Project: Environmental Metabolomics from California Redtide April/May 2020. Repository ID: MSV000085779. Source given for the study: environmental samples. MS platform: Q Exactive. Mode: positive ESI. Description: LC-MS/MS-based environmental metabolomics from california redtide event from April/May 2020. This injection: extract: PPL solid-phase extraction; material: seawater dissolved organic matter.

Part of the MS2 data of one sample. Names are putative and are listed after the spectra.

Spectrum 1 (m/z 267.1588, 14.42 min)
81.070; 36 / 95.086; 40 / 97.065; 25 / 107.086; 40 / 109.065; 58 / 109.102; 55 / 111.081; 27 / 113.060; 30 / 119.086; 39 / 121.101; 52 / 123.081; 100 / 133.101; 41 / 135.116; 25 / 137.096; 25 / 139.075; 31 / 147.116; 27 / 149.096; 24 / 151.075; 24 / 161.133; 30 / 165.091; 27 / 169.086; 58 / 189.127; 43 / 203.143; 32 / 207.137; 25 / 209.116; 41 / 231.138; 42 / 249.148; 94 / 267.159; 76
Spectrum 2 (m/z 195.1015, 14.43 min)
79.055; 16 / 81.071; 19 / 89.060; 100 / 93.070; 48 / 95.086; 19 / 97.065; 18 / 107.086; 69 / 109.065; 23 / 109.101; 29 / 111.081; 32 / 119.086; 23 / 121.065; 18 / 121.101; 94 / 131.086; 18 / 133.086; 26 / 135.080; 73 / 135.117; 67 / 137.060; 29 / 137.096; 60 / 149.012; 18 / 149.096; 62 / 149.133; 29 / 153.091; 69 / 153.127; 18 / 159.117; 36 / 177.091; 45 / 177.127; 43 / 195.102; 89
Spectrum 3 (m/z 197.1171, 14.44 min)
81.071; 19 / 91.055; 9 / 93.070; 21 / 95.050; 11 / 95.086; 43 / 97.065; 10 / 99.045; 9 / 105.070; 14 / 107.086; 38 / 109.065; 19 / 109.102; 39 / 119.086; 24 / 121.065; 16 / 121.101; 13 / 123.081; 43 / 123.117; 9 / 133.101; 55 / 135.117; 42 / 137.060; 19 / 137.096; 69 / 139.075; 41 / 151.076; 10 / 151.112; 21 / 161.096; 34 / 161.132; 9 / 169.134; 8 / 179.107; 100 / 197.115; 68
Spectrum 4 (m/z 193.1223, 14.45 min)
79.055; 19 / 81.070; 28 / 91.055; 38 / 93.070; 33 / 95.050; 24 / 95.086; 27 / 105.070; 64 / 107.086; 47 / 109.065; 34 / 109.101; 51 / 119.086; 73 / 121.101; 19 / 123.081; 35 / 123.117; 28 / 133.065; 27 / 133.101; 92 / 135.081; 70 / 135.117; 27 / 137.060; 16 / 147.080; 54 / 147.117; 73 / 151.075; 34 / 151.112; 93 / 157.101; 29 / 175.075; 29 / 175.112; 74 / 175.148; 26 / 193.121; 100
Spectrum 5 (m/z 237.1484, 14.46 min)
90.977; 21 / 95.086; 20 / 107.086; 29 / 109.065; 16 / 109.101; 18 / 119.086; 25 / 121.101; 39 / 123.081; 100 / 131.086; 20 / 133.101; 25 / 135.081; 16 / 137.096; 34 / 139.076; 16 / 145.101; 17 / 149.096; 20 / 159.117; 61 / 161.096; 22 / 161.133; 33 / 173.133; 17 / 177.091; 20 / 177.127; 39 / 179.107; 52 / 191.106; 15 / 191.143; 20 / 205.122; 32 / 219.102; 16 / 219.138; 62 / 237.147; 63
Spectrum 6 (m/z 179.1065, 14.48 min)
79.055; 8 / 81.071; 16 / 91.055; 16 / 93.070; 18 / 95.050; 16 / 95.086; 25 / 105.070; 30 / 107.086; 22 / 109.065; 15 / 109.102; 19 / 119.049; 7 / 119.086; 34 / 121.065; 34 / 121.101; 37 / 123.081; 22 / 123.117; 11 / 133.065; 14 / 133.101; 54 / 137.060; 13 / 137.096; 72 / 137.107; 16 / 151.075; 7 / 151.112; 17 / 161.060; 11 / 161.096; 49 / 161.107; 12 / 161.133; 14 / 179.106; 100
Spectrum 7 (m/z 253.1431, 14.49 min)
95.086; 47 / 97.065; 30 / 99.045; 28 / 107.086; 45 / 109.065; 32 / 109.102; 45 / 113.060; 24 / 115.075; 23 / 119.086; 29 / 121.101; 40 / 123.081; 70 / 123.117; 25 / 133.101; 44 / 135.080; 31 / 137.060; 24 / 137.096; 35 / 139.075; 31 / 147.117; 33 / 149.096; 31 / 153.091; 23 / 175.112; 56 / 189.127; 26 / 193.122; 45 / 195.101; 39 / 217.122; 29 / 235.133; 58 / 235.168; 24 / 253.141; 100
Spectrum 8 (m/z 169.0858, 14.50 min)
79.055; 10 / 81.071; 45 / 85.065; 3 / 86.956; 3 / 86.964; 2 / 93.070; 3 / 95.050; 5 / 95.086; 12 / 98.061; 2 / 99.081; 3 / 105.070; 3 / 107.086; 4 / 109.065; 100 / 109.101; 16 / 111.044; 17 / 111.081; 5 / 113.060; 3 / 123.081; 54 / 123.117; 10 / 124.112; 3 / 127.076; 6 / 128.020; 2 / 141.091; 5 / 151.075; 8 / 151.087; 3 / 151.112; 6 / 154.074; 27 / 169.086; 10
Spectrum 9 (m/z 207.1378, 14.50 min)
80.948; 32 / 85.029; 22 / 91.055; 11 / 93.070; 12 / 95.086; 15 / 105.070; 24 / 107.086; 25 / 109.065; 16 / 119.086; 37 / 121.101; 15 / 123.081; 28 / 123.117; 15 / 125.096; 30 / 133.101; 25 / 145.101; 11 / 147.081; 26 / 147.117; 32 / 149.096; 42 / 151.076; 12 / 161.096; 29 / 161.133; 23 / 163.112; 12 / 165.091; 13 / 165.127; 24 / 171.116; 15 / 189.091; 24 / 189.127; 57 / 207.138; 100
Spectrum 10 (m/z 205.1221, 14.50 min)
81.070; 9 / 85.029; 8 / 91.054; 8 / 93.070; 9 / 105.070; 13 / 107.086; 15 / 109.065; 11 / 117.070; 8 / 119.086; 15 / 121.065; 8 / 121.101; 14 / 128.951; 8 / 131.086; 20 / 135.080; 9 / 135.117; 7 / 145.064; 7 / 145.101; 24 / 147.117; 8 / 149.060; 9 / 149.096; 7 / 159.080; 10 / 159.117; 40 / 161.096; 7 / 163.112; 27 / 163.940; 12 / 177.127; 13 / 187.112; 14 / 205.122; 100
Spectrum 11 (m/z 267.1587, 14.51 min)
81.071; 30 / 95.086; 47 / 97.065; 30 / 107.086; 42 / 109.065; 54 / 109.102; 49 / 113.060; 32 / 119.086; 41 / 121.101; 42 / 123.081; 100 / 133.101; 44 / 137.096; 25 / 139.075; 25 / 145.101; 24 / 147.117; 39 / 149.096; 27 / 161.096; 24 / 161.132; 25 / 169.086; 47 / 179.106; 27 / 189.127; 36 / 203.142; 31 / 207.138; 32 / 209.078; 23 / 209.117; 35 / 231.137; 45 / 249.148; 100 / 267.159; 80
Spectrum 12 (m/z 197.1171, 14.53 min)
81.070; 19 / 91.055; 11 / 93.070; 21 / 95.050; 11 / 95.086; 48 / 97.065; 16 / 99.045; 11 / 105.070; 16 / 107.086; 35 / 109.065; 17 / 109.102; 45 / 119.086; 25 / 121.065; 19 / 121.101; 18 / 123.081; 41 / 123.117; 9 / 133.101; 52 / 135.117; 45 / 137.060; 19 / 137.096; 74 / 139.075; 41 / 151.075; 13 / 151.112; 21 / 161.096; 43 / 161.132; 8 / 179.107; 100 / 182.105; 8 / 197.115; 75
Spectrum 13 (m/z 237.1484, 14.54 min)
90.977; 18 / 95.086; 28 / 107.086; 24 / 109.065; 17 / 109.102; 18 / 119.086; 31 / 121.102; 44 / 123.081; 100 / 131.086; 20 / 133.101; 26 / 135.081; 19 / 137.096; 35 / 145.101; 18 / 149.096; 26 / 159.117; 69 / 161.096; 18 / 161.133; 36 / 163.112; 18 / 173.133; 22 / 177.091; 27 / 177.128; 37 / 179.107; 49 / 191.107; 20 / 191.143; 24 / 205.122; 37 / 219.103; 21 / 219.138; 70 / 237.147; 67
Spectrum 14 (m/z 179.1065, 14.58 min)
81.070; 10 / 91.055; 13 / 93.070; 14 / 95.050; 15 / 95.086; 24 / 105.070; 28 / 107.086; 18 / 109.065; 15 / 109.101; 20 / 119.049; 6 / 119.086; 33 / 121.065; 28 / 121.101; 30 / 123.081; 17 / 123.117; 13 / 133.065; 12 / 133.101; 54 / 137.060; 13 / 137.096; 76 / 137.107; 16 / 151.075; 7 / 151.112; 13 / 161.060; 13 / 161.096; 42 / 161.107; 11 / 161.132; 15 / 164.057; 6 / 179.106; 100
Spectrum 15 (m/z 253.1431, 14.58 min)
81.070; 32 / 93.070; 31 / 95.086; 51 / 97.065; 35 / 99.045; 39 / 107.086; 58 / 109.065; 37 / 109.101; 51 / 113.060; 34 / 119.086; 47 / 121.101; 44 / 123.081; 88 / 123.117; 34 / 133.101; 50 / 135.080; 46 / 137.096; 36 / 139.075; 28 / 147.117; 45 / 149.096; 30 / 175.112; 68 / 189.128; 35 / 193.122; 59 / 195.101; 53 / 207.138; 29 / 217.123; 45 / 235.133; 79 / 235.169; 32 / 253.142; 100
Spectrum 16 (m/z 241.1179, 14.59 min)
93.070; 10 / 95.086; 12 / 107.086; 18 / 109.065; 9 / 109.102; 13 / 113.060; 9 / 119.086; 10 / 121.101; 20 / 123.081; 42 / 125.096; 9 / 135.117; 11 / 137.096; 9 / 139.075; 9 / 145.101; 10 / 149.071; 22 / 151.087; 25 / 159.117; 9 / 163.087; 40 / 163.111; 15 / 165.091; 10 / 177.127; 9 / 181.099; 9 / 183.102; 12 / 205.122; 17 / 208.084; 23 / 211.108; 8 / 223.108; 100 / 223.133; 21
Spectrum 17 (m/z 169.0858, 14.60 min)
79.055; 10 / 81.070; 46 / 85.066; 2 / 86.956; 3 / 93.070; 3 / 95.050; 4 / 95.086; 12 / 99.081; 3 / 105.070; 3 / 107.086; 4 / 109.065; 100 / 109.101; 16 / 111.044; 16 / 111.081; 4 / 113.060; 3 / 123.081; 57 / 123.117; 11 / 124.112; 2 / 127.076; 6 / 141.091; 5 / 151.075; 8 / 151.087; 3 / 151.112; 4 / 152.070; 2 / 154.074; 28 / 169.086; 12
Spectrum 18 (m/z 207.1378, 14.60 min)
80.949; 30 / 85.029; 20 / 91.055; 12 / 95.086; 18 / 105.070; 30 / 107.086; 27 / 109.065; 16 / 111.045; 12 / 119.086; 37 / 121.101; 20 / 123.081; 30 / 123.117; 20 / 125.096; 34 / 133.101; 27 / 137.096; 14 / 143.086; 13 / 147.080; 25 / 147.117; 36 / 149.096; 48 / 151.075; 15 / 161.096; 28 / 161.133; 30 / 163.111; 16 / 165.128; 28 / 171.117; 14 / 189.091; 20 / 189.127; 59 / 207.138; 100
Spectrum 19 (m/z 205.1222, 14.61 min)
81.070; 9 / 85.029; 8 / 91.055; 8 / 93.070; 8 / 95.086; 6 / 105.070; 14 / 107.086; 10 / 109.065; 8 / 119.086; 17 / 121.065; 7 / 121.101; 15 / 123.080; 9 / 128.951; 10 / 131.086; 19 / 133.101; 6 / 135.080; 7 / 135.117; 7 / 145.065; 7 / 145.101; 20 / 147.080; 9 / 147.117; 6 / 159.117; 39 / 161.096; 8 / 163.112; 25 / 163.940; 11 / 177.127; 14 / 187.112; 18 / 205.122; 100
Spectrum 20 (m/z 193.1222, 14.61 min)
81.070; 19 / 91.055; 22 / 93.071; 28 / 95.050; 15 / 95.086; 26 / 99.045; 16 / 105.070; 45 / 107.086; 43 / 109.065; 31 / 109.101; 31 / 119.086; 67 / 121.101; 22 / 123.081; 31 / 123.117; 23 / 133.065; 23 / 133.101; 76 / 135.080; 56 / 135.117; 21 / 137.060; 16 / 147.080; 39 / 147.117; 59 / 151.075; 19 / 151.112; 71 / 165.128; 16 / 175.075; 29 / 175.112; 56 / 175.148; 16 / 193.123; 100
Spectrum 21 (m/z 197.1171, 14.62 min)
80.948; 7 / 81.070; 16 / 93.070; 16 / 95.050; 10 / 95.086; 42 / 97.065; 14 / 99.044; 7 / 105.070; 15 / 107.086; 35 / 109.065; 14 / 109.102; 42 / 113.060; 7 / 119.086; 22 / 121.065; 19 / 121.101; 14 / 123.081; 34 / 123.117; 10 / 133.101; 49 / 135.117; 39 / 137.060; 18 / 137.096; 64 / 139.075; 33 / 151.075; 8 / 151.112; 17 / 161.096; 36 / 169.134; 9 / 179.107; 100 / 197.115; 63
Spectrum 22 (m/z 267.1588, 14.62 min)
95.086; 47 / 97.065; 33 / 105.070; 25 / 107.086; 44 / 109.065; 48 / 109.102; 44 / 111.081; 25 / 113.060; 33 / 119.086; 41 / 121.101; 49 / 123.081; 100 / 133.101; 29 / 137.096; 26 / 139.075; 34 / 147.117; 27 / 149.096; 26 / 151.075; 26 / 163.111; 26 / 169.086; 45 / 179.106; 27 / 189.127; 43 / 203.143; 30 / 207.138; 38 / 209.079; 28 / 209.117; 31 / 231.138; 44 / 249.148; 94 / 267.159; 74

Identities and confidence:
1 (267.1588): Peaks explained: 249.148 C15H21O3+, 169.086 C9H13O3+, 109.065 C7H9O+. The ion is C15H23O4+.
2 (195.1015): The ion is C11H15O3+.
3 (197.1171): Main product ions: 179.107 C11H15O2+, 95.086 C7H11+. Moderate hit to Loliolide, C12=CC(=O)OC1(C)CC(O)CC2(C)C; C11H16O3 as [M+H]+. The formula is firmer than the structure. (Benzofurans)
4 (193.1223): Unassigned.
5 (237.1484): No confident match or formula.
6 (179.1065): Assigned ions: 161.096 C11H13O+, 121.065 C8H9O+, 119.086 C9H11+, 105.070 C8H9+. The ion is C11H15O2+. Class: Organooxygen compounds.
7 (253.1431): Level 3: related to the [M+H-H2O]+ ion of artemisinin, CC1CCC2C(C)C(=O)OC3OC4(C)CCC1C32OO4, with -C (-12.0000 Da). 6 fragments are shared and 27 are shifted. That gives C14H21O4+. The formula is firmer than the structure.
8 (169.0858): Peaks explained: 111.044 C6H7O2+, 109.065 C7H9O+, 95.086 C7H11+, 81.071 C6H9+. Likely formula C9H12O3 ([M+H]+, ion C9H13O3+).
Structure candidates for C9H12O3 [M+H]+, most likely first: 3-methyl-2-(3-oxobutyl)-2H-furan-5-one, CC(=O)CCC1OC(=O)C=C1C (0.11); 3,5-dimethyl-5-(2-oxopropyl)furan-2-one, CC(=O)CC1(C)C=C(C)C(=O)O1 (0.10); CC(=O)CCC1=C(C)COC1=O (in silico) (0.05); not listed (0.74)
9 (207.1378): Fragment formulas: 189.127 C13H17O+, 119.086 C9H11+. The ion is C13H19O2+.
10 (205.1221): The ion is C13H17O2+. Co-elutes with 5, which gives this ion as a fragment: possibly formed in the source.
11 (267.1587): The ion is C15H23O4+.
12 (197.1171): C11H16O3, [M+H]+: Loliolide or an isomer (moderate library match). CC1(C)CC(O)CC2(C)OC(=O)C=C12. (Organoheterocyclic compounds > Benzofurans)
13 (237.1484): Main product ions: 219.138 C14H19O2+, 179.107 C11H15O2+, 177.128 C12H17O+, 159.117 C12H15+. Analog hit: Walleminone | C=C1CC(O)C(O)C(C)C(=O)CC2C1CC2(C)C | [M+H-H2O]+ | delta +1.9793 | +O -CH2. (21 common, 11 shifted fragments) That gives C14H21O3+. The formula is firmer than the structure.
14 (179.1065): The ion is C11H15O2+. Class: Organooxygen compounds. May be an in-source fragment.
15 (253.1431): No annotation.
16 (241.1179): Likely formula C11H16N2O4 ([M+H]+, ion C11H17N2O4+).
17 (169.0858): The ion is C9H13O3+.
18 (207.1378): The ion is C13H19O2+.
19 (205.1222): The ion is C13H17O2+.
20 (193.1222): The ion is C12H17O2+.
21 (197.1171): Formula C11H16O3, ion [M+H]+. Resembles Loliolide (CC1(C)CC(O)CC2(C)OC(=O)C=C12) but not peak for peak; possibly an isomer. Compound class: Benzofurans.
22 (267.1588): Peaks explained: 249.148 C15H21O3+, 109.065 C7H9O+, 95.086 C7H11+. The ion is C15H23O4+.
